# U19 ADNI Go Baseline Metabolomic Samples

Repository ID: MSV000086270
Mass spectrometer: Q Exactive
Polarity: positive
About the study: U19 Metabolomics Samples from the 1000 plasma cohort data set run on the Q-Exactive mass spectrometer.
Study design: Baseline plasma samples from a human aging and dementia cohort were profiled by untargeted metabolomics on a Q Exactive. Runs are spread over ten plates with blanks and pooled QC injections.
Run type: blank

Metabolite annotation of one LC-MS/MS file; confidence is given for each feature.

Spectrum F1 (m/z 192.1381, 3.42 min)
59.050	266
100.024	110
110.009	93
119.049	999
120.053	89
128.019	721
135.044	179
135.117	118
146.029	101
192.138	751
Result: Ion formula C12H18NO+; adduct and structure open. Class: Benzene and substituted derivatives.
Peak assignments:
- m/z 192.138 precursor
- m/z 135.117 C10H15+ loss of C2H3NO
- m/z 119.049 C8H7O+ loss of C4H11N
- m/z 59.050 C3H7O+ loss of C9H11N

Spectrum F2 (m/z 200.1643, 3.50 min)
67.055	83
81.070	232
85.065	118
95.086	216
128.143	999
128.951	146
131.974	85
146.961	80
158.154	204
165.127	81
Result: Ion formula C11H22NO2+; adduct and structure open.
Peak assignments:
- m/z 165.127 C11H17O+ loss of H2O + NH3
- m/z 158.154 C9H20NO+ loss of C2H2O
- m/z 95.086 C7H11+ loss of C4H11NO2
- m/z 85.065 C5H9O+ loss of C6H13NO
- m/z 81.070 C6H9+ loss of C5H13NO2
- m/z 67.055 C5H7+ loss of C6H15NO2

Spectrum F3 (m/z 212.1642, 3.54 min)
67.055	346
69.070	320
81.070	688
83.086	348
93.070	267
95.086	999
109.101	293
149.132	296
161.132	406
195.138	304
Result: Ion formula C12H22NO2+; adduct and structure open.
Peak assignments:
- m/z 195.138 C12H19O2+ loss of NH3
- m/z 149.132 C11H17+ loss of CH5NO2
- m/z 109.101 C8H13+ loss of C4H9NO2
- m/z 95.086 C7H11+ loss of C5H11NO2
- m/z 93.070 C7H9+ loss of C5H13NO2
- m/z 83.086 C6H11+ loss of C6H11NO2
- m/z 81.070 C6H9+ loss of C6H13NO2
- m/z 69.070 C5H9+ loss of C7H13NO2
- m/z 67.055 C5H7+ loss of C7H15NO2

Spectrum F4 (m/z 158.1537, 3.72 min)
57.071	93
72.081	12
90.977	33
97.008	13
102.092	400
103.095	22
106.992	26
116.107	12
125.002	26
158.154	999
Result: Ion C9H20NO+, likely [M+H]+ of C9H19NO; structure open.
Peak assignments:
- m/z 158.154 precursor
- m/z 102.092 C5H12NO+ loss of C4H8
- m/z 57.071 C4H9+ loss of C5H11NO

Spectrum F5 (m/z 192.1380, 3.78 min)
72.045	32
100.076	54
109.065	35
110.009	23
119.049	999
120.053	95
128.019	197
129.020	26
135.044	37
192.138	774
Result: Ion formula C12H18NO+; adduct and structure open. Class: Benzene and substituted derivatives.
Peak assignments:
- m/z 192.138 precursor
- m/z 119.049 C8H7O+ loss of C4H11N
- m/z 100.076 C5H10NO+ loss of C7H8

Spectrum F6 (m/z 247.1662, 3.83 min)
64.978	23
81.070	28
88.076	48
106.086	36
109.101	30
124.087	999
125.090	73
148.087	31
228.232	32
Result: Ion formula C12H19N6+; adduct and structure open.
Peak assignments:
- m/z 124.087 C6H10N3+ loss of C6H9N3

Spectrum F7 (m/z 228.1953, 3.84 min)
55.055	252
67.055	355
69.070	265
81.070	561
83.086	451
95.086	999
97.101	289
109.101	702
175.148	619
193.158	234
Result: Ion formula C13H26NO2+; adduct and structure open. Class: Fatty Acyls.
Peak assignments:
- m/z 193.158 C13H21O+ loss of H2O + NH3
- m/z 175.148 C13H19+ loss of 2 H2O + NH3
- m/z 109.101 C8H13+ loss of C5H13NO2
- m/z 97.101 C7H13+ loss of C6H13NO2
- m/z 95.086 C7H11+ loss of C6H15NO2
- m/z 83.086 C6H11+ loss of C7H15NO2
- m/z 81.070 C6H9+ loss of C7H17NO2
- m/z 69.070 C5H9+ loss of C8H17NO2
- m/z 67.055 C5H7+ loss of C8H19NO2
- m/z 55.055 C4H7+ loss of C9H19NO2

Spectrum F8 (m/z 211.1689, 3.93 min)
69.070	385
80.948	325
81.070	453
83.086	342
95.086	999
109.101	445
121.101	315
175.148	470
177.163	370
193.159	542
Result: Ion formula C13H23O2+; adduct and structure open.
Peak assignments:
- m/z 193.159 C13H21O+ loss of H2O
- m/z 175.148 C13H19+ loss of 2 H2O
- m/z 121.101 C9H13+ loss of C4H10O2
- m/z 109.101 C8H13+ loss of C5H10O2
- m/z 95.086 C7H11+ loss of C6H12O2
- m/z 83.086 C6H11+ loss of C7H12O2
- m/z 81.070 C6H9+ loss of C7H14O2
- m/z 69.070 C5H9+ loss of C8H14O2

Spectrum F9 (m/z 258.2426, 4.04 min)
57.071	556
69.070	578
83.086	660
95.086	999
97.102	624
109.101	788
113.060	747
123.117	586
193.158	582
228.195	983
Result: Ion formula C15H32NO2+; adduct and structure open.
Peak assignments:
- m/z 228.195 C13H26NO2+ loss of C2H6
- m/z 123.117 C9H15+ loss of C6H17NO2
- m/z 113.060 C6H9O2+ loss of C9H23N
- m/z 109.101 C8H13+ loss of C7H19NO2
- m/z 97.102 C7H13+ loss of C8H19NO2
- m/z 95.086 C7H11+ loss of C8H21NO2
- m/z 83.086 C6H11+ loss of C9H21NO2
- m/z 69.070 C5H9+ loss of C10H23NO2
- m/z 57.071 C4H9+

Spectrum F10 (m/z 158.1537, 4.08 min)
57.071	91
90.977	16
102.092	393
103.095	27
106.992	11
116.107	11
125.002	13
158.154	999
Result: Ion C9H20NO+, likely [M+H]+ of C9H19NO; structure open.
Peak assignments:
- m/z 158.154 precursor
- m/z 102.092 C5H12NO+ loss of C4H8
- m/z 57.071 C4H9+ loss of C5H11NO

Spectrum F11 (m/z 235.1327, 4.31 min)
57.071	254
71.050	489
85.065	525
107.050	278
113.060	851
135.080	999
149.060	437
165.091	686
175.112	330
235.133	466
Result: Ion formula C14H19O3+; adduct and structure open.
Peak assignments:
- m/z 235.133 precursor
- m/z 175.112 C12H15O+ loss of C2H4O2
- m/z 165.091 C10H13O2+ loss of C4H6O
- m/z 149.060 C9H9O2+ loss of C5H10O
- m/z 135.080 C9H11O+ loss of C5H8O2
- m/z 113.060 C6H9O2+ loss of C8H10O
- m/z 107.050 C7H7O+ loss of C7H12O2
- m/z 85.065 C5H9O+ loss of C9H10O2
- m/z 71.050 C4H7O+ loss of C10H12O2
- m/z 57.071 C4H9+ loss of C10H10O3

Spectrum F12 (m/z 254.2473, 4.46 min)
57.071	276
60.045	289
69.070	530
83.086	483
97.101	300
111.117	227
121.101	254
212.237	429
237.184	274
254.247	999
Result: Ion formula C16H32NO+; adduct and structure open.
Peak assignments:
- m/z 254.247 precursor
- m/z 212.237 C14H30N+ loss of C2H2O
- m/z 121.101 C9H13+ loss of C7H19NO
- m/z 111.117 C8H15+ loss of C8H17NO
- m/z 97.101 C7H13+ loss of C9H19NO
- m/z 83.086 C6H11+ loss of C10H21NO
- m/z 69.070 C5H9+ loss of C11H23NO
- m/z 60.045 C2H6NO+ loss of C14H26
- m/z 57.071 C4H9+ loss of C12H23NO

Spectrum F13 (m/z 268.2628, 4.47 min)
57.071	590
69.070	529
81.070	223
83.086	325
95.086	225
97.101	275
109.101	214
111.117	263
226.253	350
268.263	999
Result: Ion formula C17H34NO+; adduct and structure open.
Peak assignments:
- m/z 268.263 precursor
- m/z 226.253 C15H32N+ loss of C2H2O
- m/z 111.117 C8H15+ loss of C9H19NO
- m/z 109.101 C8H13+ loss of C9H21NO
- m/z 97.101 C7H13+ loss of C10H21NO
- m/z 95.086 C7H11+ loss of C10H23NO
- m/z 83.086 C6H11+ loss of C11H23NO
- m/z 81.070 C6H9+ loss of C11H25NO
- m/z 69.070 C5H9+ loss of C12H25NO
- m/z 57.071 C4H9+

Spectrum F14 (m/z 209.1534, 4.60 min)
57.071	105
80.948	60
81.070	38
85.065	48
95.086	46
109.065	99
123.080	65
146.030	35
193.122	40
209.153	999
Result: Ion formula C13H21O2+; adduct and structure open.
Peak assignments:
- m/z 209.153 precursor
- m/z 193.122 C12H17O2+ loss of CH4
- m/z 123.080 C8H11O+ loss of C5H10O
- m/z 109.065 C7H9O+ loss of C6H12O
- m/z 95.086 C7H11+ loss of C6H10O2
- m/z 85.065 C5H9O+ loss of C8H12O
- m/z 81.070 C6H9+ loss of C7H12O2
- m/z 57.071 C4H9+ loss of C9H12O2

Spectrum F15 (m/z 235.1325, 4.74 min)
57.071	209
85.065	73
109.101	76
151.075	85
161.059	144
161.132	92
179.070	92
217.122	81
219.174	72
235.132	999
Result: Ion formula C14H19O3+; adduct and structure open.
Peak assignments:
- m/z 235.132 precursor
- m/z 217.122 C14H17O2+ loss of H2O
- m/z 179.070 C10H11O3+ loss of C4H8
- m/z 161.132 C12H17+ loss of C2H2O3
- m/z 161.059 C10H9O2+ loss of C4H10O
- m/z 151.075 C9H11O2+ loss of C5H8O
- m/z 109.101 C8H13+ loss of C6H6O3
- m/z 85.065 C5H9O+ loss of C9H10O2
- m/z 57.071 C4H9+ loss of C10H10O3

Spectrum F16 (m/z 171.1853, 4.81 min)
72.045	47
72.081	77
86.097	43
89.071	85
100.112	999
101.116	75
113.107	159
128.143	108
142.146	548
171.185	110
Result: Ion C10H23N2+, likely [M+H]+ of C10H22N2; structure open.
Structure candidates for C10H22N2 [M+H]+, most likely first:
- N,N,N',N'-tetraethylethene-1,2-diamine, CCN(C=CN(CC)CC)CC: 17%
- not listed: 83%
Peak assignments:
- m/z 171.185 precursor
- m/z 128.143 C8H18N+ loss of C2H5N
- m/z 113.107 C6H13N2+ loss of C4H10
- m/z 100.112 C6H14N+ loss of C4H9N
- m/z 86.097 C5H12N+ loss of C5H11N
- m/z 72.081 C4H10N+ loss of C6H13N

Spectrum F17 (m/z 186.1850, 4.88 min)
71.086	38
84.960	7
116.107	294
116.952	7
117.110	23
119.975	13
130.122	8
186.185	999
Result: Ion C11H24NO+, likely [M+H]+ of C11H23NO; structure open.
Structure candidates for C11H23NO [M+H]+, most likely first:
- CCC(C)CNC(=O)C(C)C(C)C (in silico): 12%
- N-[(2S)-2-methylbutyl]hexanamide, CCCCCC(=O)NCC(C)CC: 8%
- 3-methyl-N-(2-methylbutyl)pentanamide, CCC(C)CNC(=O)CC(C)CC: 8%
- N-pentylhexanamide, CCCCCNC(=O)CCCCC: 7%
- not listed: 65%
Peak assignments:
- m/z 186.185 precursor
- m/z 116.107 C6H14NO+ loss of C5H10
- m/z 71.086 C5H11+ loss of C6H13NO

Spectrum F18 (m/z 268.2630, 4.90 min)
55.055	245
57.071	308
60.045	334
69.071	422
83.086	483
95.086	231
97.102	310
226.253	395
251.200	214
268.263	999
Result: Ion formula C17H34NO+; adduct and structure open.
Structure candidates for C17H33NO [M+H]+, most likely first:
- N-[(E)-pentadec-2-enyl]acetamide, CCCCCCCCCCCCC=CCNC(C)=O: 12%
- not listed: 88%
Peak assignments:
- m/z 268.263 precursor
- m/z 226.253 C15H32N+ loss of C2H2O
- m/z 97.102 C7H13+ loss of C10H21NO
- m/z 95.086 C7H11+ loss of C10H23NO
- m/z 83.086 C6H11+ loss of C11H23NO
- m/z 69.071 C5H9+ loss of C12H25NO
- m/z 60.045 C2H6NO+
- m/z 57.071 C4H9+
- m/z 55.055 C4H7+

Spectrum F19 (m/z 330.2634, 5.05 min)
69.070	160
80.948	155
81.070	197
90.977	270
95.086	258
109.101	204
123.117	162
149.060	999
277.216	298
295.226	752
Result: Ion C18H36NO4+, likely [M+NH4]+ of C18H32O4; structure open.
Peak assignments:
- m/z 149.060 C9H9O2+ loss of C9H27NO2
- m/z 123.117 C9H15+
- m/z 109.101 C8H13+
- m/z 95.086 C7H11+
- m/z 81.070 C6H9+
- m/z 69.070 C5H9+

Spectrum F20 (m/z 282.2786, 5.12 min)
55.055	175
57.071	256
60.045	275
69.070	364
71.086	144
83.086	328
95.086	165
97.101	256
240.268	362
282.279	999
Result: Ion formula C18H36NO+; adduct and structure open.
Structure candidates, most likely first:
- CCCCCCC=CCCCCCCCCNC(C)=O as [M+H]+ (in silico): 8%
- N-[(2S,3R)-3-hydroxyhexadecan-2-yl]acetamide, CCCCCCCCCCCCCC(O)C(C)NC(C)=O as [M+H-H2O]+: 4%
- not listed: 88%
Peak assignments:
- m/z 282.279 precursor
- m/z 240.268 C16H34N+ loss of C2H2O
- m/z 97.101 C7H13+ loss of C11H23NO
- m/z 95.086 C7H11+ loss of C11H25NO
- m/z 83.086 C6H11+ loss of C12H25NO
- m/z 71.086 C5H11+
- m/z 69.070 C5H9+
- m/z 60.045 C2H6NO+
- m/z 57.071 C4H9+
- m/z 55.055 C4H7+

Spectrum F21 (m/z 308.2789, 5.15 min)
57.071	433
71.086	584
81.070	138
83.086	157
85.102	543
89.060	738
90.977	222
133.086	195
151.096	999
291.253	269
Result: Ion C16H38NO4+, likely [M+NH4]+ of C16H34O4; structure open. Class: Organooxygen compounds.
Structure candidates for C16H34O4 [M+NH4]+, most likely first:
- 2-[2-(2-decoxyethoxy)ethoxy]ethanol, CCCCCCCCCCOCCOCCOCCO: 49%
- 2-[2-[2-(8-methylnonoxy)ethoxy]ethoxy]ethanol, CC(C)CCCCCCCOCCOCCOCCO: 14%
- 2-[2-[2-(3-methylnonoxy)ethoxy]ethoxy]ethanol, CCCCCCC(C)CCOCCOCCOCCO: 6%
- 2-[2-[2-(7-methylnonoxy)ethoxy]ethoxy]ethanol, CCC(C)CCCCCCOCCOCCOCCO: 4%
- not listed: 27%
Peak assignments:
- m/z 291.253 C16H35O4+ loss of NH3
- m/z 151.096 C6H15O4+ loss of C10H23N
- m/z 85.102 C6H13+
- m/z 83.086 C6H11+
- m/z 81.070 C6H9+
- m/z 71.086 C5H11+
- m/z 57.071 C4H9+

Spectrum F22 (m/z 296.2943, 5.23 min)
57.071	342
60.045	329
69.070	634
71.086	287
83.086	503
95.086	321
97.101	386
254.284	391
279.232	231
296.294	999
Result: Ion formula C19H38NO+; adduct and structure open.
Peak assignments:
- m/z 296.294 precursor
- m/z 97.101 C7H13+ loss of C12H25NO
- m/z 95.086 C7H11+
- m/z 83.086 C6H11+
- m/z 71.086 C5H11+
- m/z 69.070 C5H9+
- m/z 60.045 C2H6NO+
- m/z 57.071 C4H9+

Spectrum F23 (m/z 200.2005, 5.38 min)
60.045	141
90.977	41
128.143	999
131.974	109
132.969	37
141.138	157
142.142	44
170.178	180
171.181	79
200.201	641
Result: Ion C12H26NO+, likely [M+H]+ of C12H25NO; structure open.
Peak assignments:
- m/z 200.201 precursor
- m/z 128.143 C8H18N+ loss of C4H8O
- m/z 60.045 C2H6NO+ loss of C10H20

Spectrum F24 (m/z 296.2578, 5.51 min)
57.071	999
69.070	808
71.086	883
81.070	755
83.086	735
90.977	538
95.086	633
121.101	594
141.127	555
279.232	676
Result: Ion formula C18H34NO2+; adduct and structure open.
Peak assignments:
- m/z 279.232 C18H31O2+ loss of NH3
- m/z 141.127 C9H17O+ loss of C9H17NO
- m/z 121.101 C9H13+ loss of C9H21NO2
- m/z 95.086 C7H11+
- m/z 83.086 C6H11+
- m/z 81.070 C6H9+
- m/z 71.086 C5H11+
- m/z 69.070 C5H9+
- m/z 57.071 C4H9+

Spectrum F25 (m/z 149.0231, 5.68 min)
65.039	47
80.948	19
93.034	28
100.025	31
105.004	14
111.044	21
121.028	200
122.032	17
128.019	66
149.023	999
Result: Ion formula C8H5O3+; adduct and structure open. May be an in-source fragment.
Peak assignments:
- m/z 149.023 precursor
- m/z 121.028 C7H5O2+ loss of CO
- m/z 93.034 C6H5O+ loss of C2O2
- m/z 65.039 C5H5+ loss of C3O3

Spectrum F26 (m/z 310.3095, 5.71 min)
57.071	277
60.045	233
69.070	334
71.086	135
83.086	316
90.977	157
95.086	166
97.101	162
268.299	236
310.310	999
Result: Ion formula C20H40NO+; adduct and structure open.
Structure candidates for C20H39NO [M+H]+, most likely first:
- N-[(Z)-octadec-9-enyl]acetamide, CCCCCCCCC=CCCCCCCCCNC(C)=O: 30%
- not listed: 70%
Peak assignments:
- m/z 310.310 precursor
- m/z 97.101 C7H13+
- m/z 95.086 C7H11+
- m/z 83.086 C6H11+
- m/z 71.086 C5H11+
- m/z 69.070 C5H9+
- m/z 60.045 C2H6NO+
- m/z 57.071 C4H9+

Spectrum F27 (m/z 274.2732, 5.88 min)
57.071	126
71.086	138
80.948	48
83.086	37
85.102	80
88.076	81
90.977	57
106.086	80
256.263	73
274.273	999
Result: Ion formula C16H36NO2+; adduct and structure open. Class: Fatty Acyls.
Peak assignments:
- m/z 274.273 precursor
- m/z 256.263 C16H34NO+ loss of H2O
- m/z 85.102 C6H13+ loss of C10H23NO2
- m/z 83.086 C6H11+ loss of C10H25NO2
- m/z 71.086 C5H11+
- m/z 57.071 C4H9+

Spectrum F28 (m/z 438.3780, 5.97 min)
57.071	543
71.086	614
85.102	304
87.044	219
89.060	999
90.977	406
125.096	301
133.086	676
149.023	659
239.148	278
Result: Ion C23H52NO6+, likely [M+NH4]+ of C23H48O6; structure open. Class: Organooxygen compounds.
Structure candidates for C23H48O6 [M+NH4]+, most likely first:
- 2-[2-[2-[2-(2-tridecoxyethoxy)ethoxy]ethoxy]ethoxy]ethanol, CCCCCCCCCCCCCOCCOCCOCCOCCOCCO: 18%
- CC(C)CCCCCCCCCCOCCOCCOCCOCCOCCO: 4%
- not listed: 78%
Peak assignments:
- m/z 125.096 C8H13O+
- m/z 87.044 C4H7O2+
- m/z 85.102 C6H13+
- m/z 71.086 C5H11+
- m/z 57.071 C4H9+

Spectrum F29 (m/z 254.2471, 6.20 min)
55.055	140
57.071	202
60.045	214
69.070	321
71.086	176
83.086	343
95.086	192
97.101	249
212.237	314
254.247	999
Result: Ion formula C16H32NO+; adduct and structure open.
Peak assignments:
- m/z 254.247 precursor
- m/z 212.237 C14H30N+ loss of C2H2O
- m/z 97.101 C7H13+ loss of C9H19NO
- m/z 95.086 C7H11+ loss of C9H21NO
- m/z 83.086 C6H11+ loss of C10H21NO
- m/z 71.086 C5H11+ loss of C11H21NO
- m/z 69.070 C5H9+ loss of C11H23NO
- m/z 60.045 C2H6NO+ loss of C14H26
- m/z 57.071 C4H9+ loss of C12H23NO
- m/z 55.055 C4H7+ loss of C12H25NO

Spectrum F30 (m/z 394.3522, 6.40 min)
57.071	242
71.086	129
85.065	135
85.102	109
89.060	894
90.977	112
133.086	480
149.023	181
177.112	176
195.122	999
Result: Ion C21H48NO5+, likely [M+NH4]+ of C21H44O5; structure open. Class: Organooxygen compounds.
Structure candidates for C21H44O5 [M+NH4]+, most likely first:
- 2-[2-[2-(2-tridecoxyethoxy)ethoxy]ethoxy]ethanol, CCCCCCCCCCCCCOCCOCCOCCOCCO: 13%
- 2-[2-[2-(2-tridecan-7-yloxyethoxy)ethoxy]ethoxy]ethanol, CCCCCCC(CCCCCC)OCCOCCOCCOCCO: 6%
- CCCCCCCCCCCC(C)OCCOCCOCCOCCO (in silico): 4%
- not listed: 77%
Peak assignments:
- m/z 195.122 C8H19O5+ loss of C13H29N
- m/z 85.102 C6H13+
- m/z 85.065 C5H9O+
- m/z 71.086 C5H11+
- m/z 57.071 C4H9+

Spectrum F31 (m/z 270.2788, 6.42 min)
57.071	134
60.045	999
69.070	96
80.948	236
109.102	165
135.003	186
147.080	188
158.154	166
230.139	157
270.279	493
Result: Ion C17H36NO+, likely [M+H]+ of C17H35NO; structure open.
Peak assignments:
- m/z 270.279 precursor
- m/z 158.154 C9H20NO+ loss of C8H16
- m/z 109.102 C8H13+ loss of C9H23NO
- m/z 69.070 C5H9+
- m/z 60.045 C2H6NO+
- m/z 57.071 C4H9+

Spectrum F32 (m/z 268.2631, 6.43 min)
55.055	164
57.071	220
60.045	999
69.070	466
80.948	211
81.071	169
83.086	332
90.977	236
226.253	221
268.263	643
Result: Ion formula C17H34NO+; adduct and structure open.
Peak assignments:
- m/z 268.263 precursor
- m/z 226.253 C15H32N+ loss of C2H2O
- m/z 83.086 C6H11+ loss of C11H23NO
- m/z 81.071 C6H9+ loss of C11H25NO
- m/z 69.070 C5H9+ loss of C12H25NO
- m/z 60.045 C2H6NO+
- m/z 57.071 C4H9+
- m/z 55.055 C4H7+

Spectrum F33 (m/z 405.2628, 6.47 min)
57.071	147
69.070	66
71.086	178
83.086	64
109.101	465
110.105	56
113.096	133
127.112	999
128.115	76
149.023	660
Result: Ion C24H37O5+, likely [M+H]+ of C24H36O5; structure open. Class: Benzene and substituted derivatives.
Peak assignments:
- m/z 149.023 C8H5O3+
- m/z 127.112 C8H15O+
- m/z 113.096 C7H13O+
- m/z 109.101 C8H13+
- m/z 83.086 C6H11+
- m/z 71.086 C5H11+
- m/z 69.070 C5H9+
- m/z 57.071 C4H9+

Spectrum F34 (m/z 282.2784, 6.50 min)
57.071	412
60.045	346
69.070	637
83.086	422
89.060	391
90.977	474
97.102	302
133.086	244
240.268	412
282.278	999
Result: Ion formula C18H36NO+; adduct and structure open.
Structure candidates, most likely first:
- N-[(E)-hexadec-2-enyl]acetamide, CCCCCCCCCCCCCC=CCNC(C)=O as [M+H]+: 44%
- N-[(2S,3R)-3-hydroxyhexadecan-2-yl]acetamide, CCCCCCCCCCCCCC(O)C(C)NC(C)=O as [M+H-H2O]+: 8%
- not listed: 48%
Peak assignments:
- m/z 282.278 precursor
- m/z 97.102 C7H13+ loss of C11H23NO
- m/z 83.086 C6H11+ loss of C12H25NO
- m/z 69.070 C5H9+
- m/z 60.045 C2H6NO+
- m/z 57.071 C4H9+

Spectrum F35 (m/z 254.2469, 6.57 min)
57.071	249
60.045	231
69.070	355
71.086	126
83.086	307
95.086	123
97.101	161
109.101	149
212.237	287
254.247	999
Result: Ion formula C16H32NO+; adduct and structure open.
Peak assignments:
- m/z 254.247 precursor
- m/z 109.101 C8H13+ loss of C8H19NO
- m/z 97.101 C7H13+ loss of C9H19NO
- m/z 95.086 C7H11+ loss of C9H21NO
- m/z 83.086 C6H11+ loss of C10H21NO
- m/z 71.086 C5H11+ loss of C11H21NO
- m/z 69.070 C5H9+ loss of C11H23NO
- m/z 60.045 C2H6NO+ loss of C14H26
- m/z 57.071 C4H9+ loss of C12H23NO

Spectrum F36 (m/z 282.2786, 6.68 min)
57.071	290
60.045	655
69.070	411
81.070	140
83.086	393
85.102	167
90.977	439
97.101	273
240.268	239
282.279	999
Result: Ion formula C18H36NO+; adduct and structure open.
Structure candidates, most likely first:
- N-[(E)-hexadec-2-enyl]acetamide, CCCCCCCCCCCCCC=CCNC(C)=O as [M+H]+: 44%
- N-[(2S,3R)-3-hydroxyhexadecan-2-yl]acetamide, CCCCCCCCCCCCCC(O)C(C)NC(C)=O as [M+H-H2O]+: 8%
- not listed: 48%
Peak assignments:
- m/z 282.279 precursor
- m/z 97.101 C7H13+ loss of C11H23NO
- m/z 85.102 C6H13+ loss of C12H23NO
- m/z 83.086 C6H11+ loss of C12H25NO
- m/z 81.070 C6H9+
- m/z 69.070 C5H9+
- m/z 60.045 C2H6NO+
- m/z 57.071 C4H9+

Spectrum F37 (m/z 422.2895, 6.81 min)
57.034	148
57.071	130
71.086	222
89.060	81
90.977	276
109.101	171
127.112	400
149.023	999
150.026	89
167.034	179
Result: Ion C24H40NO5+, likely [M+NH4]+ of C24H36O5; structure open. Class: Benzene and substituted derivatives.
Peak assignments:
- m/z 167.034 C8H7O4+
- m/z 149.023 C8H5O3+
- m/z 127.112 C8H15O+
- m/z 109.101 C8H13+
- m/z 71.086 C5H11+
- m/z 57.071 C4H9+
- m/z 57.034 C3H5O+

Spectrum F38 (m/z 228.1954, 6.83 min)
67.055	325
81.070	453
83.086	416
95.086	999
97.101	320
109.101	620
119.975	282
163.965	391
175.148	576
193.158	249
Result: Ion formula C13H26NO2+; adduct and structure open. Class: Fatty Acyls.
Peak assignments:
- m/z 193.158 C13H21O+ loss of H2O + NH3
- m/z 175.148 C13H19+ loss of 2 H2O + NH3
- m/z 109.101 C8H13+ loss of C5H13NO2
- m/z 97.101 C7H13+ loss of C6H13NO2
- m/z 95.086 C7H11+ loss of C6H15NO2
- m/z 83.086 C6H11+ loss of C7H15NO2
- m/z 81.070 C6H9+ loss of C7H17NO2
- m/z 67.055 C5H7+ loss of C8H19NO2
